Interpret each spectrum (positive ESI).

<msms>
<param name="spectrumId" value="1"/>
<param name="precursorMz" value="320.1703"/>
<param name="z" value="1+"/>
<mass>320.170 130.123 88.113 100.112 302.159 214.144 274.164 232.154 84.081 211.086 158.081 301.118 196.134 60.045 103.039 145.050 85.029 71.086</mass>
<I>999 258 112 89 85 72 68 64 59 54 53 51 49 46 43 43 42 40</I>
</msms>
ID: Formula C14H25NO7 ([M+H]+), rings plus double bonds: 3. No structure assigned. tR 0.8 min.

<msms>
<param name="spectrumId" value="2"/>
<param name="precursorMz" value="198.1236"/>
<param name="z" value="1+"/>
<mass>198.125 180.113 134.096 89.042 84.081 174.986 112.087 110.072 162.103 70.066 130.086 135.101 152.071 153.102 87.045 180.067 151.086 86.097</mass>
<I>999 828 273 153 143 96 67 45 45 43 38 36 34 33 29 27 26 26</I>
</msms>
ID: C9H16N3O2+; most likely C9H15N3O2 as [M+H]+. No structure assigned. tR 0.8 min.
Chance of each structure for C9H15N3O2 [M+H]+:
- O=C(O)CCCNCCc1cnc[nH]1 (in silico) 19%
- none of these 81%

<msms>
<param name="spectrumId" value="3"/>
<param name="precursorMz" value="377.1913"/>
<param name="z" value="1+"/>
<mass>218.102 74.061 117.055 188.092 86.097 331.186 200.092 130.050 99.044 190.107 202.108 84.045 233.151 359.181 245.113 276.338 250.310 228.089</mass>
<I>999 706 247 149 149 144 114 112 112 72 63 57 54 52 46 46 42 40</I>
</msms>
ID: C16H29N2O8+; most likely C16H28N2O8 as [M+H]+. No structure assigned. tR 1.6 min.

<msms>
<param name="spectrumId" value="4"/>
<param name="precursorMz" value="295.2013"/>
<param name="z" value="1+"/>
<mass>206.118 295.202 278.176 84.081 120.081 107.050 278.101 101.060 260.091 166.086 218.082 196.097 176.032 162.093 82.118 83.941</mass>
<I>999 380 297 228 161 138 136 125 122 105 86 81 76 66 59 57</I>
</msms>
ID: Formula C16H26N2O3 ([M+H]+), rings plus double bonds: 5. No structure assigned. tR 1.6 min.

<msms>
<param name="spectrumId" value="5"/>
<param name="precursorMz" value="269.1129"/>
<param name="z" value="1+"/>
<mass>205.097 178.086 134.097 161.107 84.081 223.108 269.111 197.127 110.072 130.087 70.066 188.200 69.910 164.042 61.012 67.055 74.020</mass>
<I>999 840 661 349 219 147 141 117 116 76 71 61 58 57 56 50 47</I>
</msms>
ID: C12H17N2O5+; most likely C12H16N2O5 as [M+H]+. No structure assigned. Likely class: Carboxylic acids and derivatives. tR 1.8 min.
Chance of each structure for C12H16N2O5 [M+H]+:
- NC(CCCCn1c(C=O)ccc1C(=O)O)C(=O)O (in silico) 18%
- none of these 82%

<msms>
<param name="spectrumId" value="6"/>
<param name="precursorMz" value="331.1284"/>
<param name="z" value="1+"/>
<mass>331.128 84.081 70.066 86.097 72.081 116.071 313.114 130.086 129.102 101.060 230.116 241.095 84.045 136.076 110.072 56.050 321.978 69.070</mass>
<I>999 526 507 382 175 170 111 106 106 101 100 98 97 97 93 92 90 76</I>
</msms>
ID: C17H19N2O5+ fits the precursor and fragments; [M+H]+ of C17H18N2O5. Structure not assigned. tR 2.2 min.

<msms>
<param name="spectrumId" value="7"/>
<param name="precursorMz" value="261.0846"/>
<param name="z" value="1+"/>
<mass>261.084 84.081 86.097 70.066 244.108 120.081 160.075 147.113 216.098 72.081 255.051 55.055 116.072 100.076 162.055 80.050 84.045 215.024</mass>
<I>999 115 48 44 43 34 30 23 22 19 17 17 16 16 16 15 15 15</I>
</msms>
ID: Composition C11H14N2NaO4+; not identified further. Another ion of the same compound would help confirm this. tR 2.3 min.

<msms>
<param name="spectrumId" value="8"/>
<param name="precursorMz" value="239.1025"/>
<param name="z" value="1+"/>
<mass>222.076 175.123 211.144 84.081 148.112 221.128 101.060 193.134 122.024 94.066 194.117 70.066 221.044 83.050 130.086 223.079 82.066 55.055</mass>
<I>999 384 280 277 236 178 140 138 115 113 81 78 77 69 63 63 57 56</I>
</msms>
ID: Composition C11H15N2O4+; not identified further. tR 2.3 min.

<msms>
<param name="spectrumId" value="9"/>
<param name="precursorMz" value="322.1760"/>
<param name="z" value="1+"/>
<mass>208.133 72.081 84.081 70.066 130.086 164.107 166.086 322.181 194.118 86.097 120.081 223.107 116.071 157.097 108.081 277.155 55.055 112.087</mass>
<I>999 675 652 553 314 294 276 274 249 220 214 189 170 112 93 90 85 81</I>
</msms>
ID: C16H24N3O4+; most likely C16H23N3O4 as [M+H]+. No structure assigned. tR 2.5 min.
Chance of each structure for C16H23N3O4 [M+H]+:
- Val-Gly-Phe, CC(C)C(N)C(=O)NCC(=O)NC(Cc1ccccc1)C(=O)O 18%
- none of these 82%

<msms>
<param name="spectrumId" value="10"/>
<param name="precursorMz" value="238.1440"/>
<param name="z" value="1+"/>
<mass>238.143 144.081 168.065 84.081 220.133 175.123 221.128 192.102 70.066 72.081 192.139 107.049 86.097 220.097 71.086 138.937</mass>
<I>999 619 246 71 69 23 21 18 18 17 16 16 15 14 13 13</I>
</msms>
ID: Best ion formula, uncertain: C13H20NO3+. tR 2.5 min.

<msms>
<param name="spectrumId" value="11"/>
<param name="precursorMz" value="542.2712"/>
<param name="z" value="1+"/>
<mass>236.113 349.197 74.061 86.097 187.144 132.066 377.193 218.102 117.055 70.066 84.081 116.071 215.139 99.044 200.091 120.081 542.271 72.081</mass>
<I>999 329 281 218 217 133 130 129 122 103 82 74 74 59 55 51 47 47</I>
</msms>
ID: C25H40N3O10+; most likely C25H39N3O10 as [M+H]+. No structure assigned. Likely class: Carboxylic acids and derivatives. tR 2.8 min.
Chance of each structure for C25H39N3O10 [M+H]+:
- CCC(C)C(NC(=O)C(NCC(=O)C(O)C(O)C(O)CO)C(C)O)C(=O)NC(Cc1ccccc1)C(=O)O (in silico) 8%
- CC(C)CC(NC(=O)C(NCC(=O)C(O)C(O)C(O)CO)C(C)O)C(=O)NC(Cc1ccccc1)C(=O)O (in silico) 7%
- none of these 85%

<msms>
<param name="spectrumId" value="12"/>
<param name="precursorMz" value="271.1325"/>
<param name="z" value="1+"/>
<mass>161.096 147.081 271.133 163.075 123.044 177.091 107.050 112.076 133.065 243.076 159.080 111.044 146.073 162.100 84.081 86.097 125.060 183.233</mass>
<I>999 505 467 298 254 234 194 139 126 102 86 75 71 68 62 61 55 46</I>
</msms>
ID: Composition C17H19O3+; not identified further. tR 3.5 min.

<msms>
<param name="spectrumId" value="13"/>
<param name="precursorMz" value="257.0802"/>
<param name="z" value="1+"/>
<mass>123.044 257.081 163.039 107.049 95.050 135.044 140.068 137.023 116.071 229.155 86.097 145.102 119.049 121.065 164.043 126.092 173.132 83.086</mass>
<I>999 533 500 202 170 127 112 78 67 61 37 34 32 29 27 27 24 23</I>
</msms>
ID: Tentative: Dihydrodaidzein (C15H12O4, [M+H]+), O=C1c2ccc(O)cc2OCC1c1ccc(O)cc1, or a close isomer. Compound class: Isoflavonoids. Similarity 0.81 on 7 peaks. tR 3.6 min.

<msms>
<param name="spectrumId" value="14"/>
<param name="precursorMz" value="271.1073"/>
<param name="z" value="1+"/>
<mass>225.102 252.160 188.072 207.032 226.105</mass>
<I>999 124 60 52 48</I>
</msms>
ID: C15H15N2O3+; most likely C15H14N2O3 as [M+H]+. No structure assigned. tR 3.7 min.
Chance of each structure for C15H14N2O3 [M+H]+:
- Cuscutamine, O=C(O)C1Cc2c([nH]c3ccccc23)C2CCC(=O)N12 13%
- 2-(but-2-ynoylamino)-3-(1H-indol-3-yl)propanoic acid, CC#CC(=O)NC(Cc1c[nH]c2ccccc12)C(=O)O 9%
- none of these 78%

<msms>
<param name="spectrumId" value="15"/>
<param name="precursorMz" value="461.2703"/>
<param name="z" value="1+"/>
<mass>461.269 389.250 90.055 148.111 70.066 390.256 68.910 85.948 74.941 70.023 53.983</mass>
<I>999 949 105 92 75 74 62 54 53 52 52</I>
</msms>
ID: Unknown. tR 4.3 min.

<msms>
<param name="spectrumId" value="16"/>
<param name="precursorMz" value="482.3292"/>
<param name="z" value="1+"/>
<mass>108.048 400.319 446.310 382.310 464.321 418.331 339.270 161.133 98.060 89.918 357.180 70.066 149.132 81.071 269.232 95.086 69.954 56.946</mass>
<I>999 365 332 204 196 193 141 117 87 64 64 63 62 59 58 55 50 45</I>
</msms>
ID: C27H48NO4S+; most likely C27H47NO4S as [M+H]+. No structure assigned. Likely class: Steroids and steroid derivatives. tR 4.4 min.
Chance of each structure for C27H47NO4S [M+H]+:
- CC(CCC(=O)NCCS(C)=O)C1CCC2C3C(O)CC4CC(O)CCC4(C)C3CCC12C 22%
- CC(CCC(=O)NCCS(C)=O)C1CCC2C3CCC4CC(O)CCC4(C)C3CC(O)C12C 15%
- CC(CCC(=O)NCCS(C)=O)C1CCC2C3CC(O)C4CC(O)CCC4(C)C3CCC12C (in silico) 4%
- none of these 59%

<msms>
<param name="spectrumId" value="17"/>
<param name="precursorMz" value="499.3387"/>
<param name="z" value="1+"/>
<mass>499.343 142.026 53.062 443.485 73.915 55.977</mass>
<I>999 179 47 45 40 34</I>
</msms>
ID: No annotation. tR 4.6 min.

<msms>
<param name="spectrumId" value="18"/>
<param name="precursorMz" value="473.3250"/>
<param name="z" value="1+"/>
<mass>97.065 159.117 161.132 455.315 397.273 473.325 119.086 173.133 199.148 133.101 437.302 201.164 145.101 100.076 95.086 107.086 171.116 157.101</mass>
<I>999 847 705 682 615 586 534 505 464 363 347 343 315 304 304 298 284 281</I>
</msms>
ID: Composition C29H45O5+; not identified further. tR 4.8 min.

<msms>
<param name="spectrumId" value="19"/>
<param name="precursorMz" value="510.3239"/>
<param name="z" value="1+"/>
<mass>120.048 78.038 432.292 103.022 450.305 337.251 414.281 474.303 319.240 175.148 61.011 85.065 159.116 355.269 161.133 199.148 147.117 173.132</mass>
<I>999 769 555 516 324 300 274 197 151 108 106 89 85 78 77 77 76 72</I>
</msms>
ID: C28H48NO5S+; most likely C28H47NO5S as [M+H]+. No structure assigned. Likely class: Steroids and steroid derivatives. tR 4.9 min.
Chance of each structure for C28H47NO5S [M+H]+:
- CC(=O)SCCNC(=O)CCC(C)C1CCC2C3C(O)C(O)C4CC(O)CCC4(C)C3CCC12C (in silico) 15%
- CC(=O)NCCSC(=O)CCC(C)C1CCC2C3C(O)C(O)C4CC(O)CCC4(C)C3CCC12C (in silico) 5%
- none of these 80%

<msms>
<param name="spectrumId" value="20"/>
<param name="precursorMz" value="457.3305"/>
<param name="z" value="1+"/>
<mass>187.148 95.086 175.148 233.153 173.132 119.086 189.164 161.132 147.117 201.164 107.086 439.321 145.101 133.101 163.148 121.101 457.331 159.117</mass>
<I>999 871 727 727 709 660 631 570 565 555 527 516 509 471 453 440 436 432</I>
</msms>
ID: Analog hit: Platanic acid | CC(=O)C1CCC2(C(=O)O)CCC3(C)C(CCC4C5(C)CCC(O)C(C)(C)C5CCC43C)C12 | [M+H]+ | delta -2.0157 | -H2. That gives C29H44O4 ([M+H]+). Probably two fewer hydrogens (one more ring or double bond); the site is not known. Treat the relationship as a lead only. tR 5.0 min.

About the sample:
Organism: Rattus norvegicus
Mass spectrometer: Q Exactive
Preparation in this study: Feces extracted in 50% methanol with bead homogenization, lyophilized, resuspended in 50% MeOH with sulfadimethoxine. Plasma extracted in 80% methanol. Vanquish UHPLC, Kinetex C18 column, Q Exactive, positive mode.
Material: feces
Time: time point 1
Latitude and longitude as deposited: 42.06 N, 87.67 W
Treatment: control diet
Extract: methanol-water methanol-water (1:1)
Strain: Sprague Dawley
Method: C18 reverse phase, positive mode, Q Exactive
Data set: ONR Primary - Stool and Plasma
Keywords: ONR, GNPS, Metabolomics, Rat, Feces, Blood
